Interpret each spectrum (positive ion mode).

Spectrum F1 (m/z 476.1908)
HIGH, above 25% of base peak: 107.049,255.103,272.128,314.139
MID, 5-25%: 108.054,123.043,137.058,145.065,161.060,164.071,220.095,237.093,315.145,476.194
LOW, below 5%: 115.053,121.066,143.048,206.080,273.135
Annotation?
Ion C24H30NO9+, likely [M+H]+ of C24H29NO9; structure open. RT 144 s.

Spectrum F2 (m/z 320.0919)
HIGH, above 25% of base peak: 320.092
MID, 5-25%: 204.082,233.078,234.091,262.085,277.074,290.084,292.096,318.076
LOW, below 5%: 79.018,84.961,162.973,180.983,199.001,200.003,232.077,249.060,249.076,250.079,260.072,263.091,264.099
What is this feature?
Ion C19H14NO4+, likely [M]+ of C19H14NO4; structure open. RT 153 s.
Possible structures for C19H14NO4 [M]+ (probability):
Coptisine, c1c2c(cc3c1OCO3)-c1cc3ccc4c(c3c[n+]1CC2)OCO4, p=21%
C1=C2c3ccc4c(c3C=[N+]2CCc2cc3c(cc21)OCO3)OCO4, p=10%
Pseudocoptisine, c1c2c(cc3c1OCO3)-c1cc3cc4c(cc3c[n+]1CC2)OCO4, p=6%
c1c2c(cc3c1OCO3)-[n+]1cc3c4c(ccc3cc1CC2)OCO4, p=3%
not listed, p=60%

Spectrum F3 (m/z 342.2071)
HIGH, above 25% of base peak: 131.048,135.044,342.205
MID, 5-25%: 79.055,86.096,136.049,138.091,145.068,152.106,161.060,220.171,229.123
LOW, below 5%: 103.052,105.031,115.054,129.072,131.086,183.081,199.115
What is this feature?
Composition C21H28NO3+; not identified further. RT 240 s.

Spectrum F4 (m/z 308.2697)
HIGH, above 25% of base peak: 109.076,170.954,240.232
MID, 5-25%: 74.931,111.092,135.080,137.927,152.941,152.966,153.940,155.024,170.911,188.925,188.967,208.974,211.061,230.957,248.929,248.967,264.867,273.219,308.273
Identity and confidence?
Ion C18H34N3O+, likely [M+H]+ of C18H33N3O; structure open. RT 240 s.
Possible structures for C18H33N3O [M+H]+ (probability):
N-(3-imidazol-1-ylpropyl)dodecanamide, CCCCCCCCCCCC(=O)NCCCn1ccnc1, p=14%
CCCCCCCCCCCC(=O)NCCCn1cccn1 (in silico), p=12%
not listed, p=74%

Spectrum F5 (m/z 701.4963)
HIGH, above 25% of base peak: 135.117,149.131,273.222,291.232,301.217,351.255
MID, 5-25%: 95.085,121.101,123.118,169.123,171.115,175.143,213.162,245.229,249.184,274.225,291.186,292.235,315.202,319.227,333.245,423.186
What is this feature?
Composition C42H69O8+; not identified further. RT 249 s.

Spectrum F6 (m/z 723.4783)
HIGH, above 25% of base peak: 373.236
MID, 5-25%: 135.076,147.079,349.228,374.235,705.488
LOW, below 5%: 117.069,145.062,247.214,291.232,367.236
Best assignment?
Composition C42H68NaO8+; not identified further. This ion alone may not settle the call. RT 249 s.

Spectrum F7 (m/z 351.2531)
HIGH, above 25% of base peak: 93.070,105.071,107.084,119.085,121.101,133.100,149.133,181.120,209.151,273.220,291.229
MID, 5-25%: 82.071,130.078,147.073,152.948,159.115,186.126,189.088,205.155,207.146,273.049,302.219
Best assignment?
Composition C21H35O4+; not identified further. RT 249 s.
Possible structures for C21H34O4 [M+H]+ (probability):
C=C1CCC2C(C)(C(=O)OC)CCCC2(C)C1CCC(C)CC(=O)O, p=14%
COC(=O)C1(C)CCCC2(C)C(CCC3CCOC3=O)C(C)CCC12, p=4%
not listed, p=82%

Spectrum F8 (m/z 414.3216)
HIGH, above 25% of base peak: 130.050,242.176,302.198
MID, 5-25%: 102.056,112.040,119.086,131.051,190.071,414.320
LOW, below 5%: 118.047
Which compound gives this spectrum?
Ion C23H44NO5+, likely [M+H]+ of C23H43NO5; structure open. RT 293 s.

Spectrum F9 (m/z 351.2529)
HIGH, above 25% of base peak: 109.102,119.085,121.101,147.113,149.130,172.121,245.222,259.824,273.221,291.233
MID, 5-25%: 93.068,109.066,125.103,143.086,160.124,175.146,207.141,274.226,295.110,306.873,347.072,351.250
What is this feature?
Composition C21H35O4+; not identified further. RT 357 s.
Possible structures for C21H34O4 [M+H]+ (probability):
C=C1CCC2C(C)(C(=O)OC)CCCC2(C)C1CCC(C)CC(=O)O, p=43%
COC(=O)C1(C)CCCC2(C)C(CCC3CCOC3=O)C(C)CCC12, p=5%
not listed, p=52%

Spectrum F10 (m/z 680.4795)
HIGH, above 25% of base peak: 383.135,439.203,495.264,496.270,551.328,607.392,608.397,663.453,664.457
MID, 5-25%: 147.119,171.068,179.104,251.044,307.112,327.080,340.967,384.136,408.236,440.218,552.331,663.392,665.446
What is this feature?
Composition C42H67NO4P+; not identified further. RT 415 s.

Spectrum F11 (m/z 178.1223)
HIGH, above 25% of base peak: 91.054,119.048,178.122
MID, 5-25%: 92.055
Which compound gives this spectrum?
Composition C11H16NO+; not identified further. RT 469 s.
Possible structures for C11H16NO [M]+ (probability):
(2-formylphenyl)methyl-trimethylazanium, C[N+](C)(C)Cc1ccccc1C=O, p=21%
(4-formylphenyl)methyl-trimethylazanium, C[N+](C)(C)Cc1ccc(C=O)cc1, p=21%
trimethyl-(2-oxo-1-phenylethyl)azanium, C[N+](C)(C)C(C=O)c1ccccc1, p=5%
trimethyl(phenacyl)azanium, C[N+](C)(C)CC(=O)c1ccccc1, p=5%
not listed, p=48%

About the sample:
Instrument: Maxis II HD Bruker q-TOF
Study design: A library of pure natural product standards isolated from various species was analyzed by untargeted LC-MS/MS in positive ion mode to build spectral libraries. of 96-well plates were pooled by column, and blank runs are included.
Run details: run type: standard
Dataset: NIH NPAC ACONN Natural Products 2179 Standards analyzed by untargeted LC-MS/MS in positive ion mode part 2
